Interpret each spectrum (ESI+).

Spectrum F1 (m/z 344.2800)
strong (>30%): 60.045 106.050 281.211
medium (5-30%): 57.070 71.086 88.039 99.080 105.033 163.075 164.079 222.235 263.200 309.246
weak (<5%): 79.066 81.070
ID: Ion formula C19H38NO4+; adduct and structure open. Likely class: Carboxylic acids and derivatives. RT 5.8 min.

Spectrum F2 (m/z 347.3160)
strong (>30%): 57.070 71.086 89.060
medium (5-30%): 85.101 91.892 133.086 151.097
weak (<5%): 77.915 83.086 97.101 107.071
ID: Ion formula C20H43O4+; adduct and structure open. RT 5.9 min.

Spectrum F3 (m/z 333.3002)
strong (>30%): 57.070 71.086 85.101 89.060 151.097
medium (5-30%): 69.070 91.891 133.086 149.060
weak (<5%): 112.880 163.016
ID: Ion formula C19H41O4+; adduct and structure open. Likely class: Organooxygen compounds. RT 5.9 min.

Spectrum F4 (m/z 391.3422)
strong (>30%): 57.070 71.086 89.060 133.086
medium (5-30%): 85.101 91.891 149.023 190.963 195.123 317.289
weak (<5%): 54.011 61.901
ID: Ion formula C22H47O5+; adduct and structure open. Likely class: Organooxygen compounds. RT 5.9 min.

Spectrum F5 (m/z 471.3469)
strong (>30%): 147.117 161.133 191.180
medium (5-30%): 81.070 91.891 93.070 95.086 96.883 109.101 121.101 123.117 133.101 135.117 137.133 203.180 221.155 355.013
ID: Ion formula C30H47O4+; adduct and structure open. Likely class: Prenol lipids. RT 6.5 min.

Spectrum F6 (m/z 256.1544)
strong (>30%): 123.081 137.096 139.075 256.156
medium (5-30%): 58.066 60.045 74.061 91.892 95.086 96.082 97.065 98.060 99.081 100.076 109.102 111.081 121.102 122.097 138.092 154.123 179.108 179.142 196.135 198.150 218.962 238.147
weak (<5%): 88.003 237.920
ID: Ion formula probably C13H22NO4+. RT 10.2 min.

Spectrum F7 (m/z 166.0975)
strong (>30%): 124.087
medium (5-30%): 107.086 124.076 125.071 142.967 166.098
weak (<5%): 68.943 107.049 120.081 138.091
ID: Ion formula C8H12N3O+; adduct and structure open. RT 10.2 min.

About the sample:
Species: Homo sapiens
MS platform: Q Exactive
Material: skin swab
Data set: Pharm vs Control Skin study
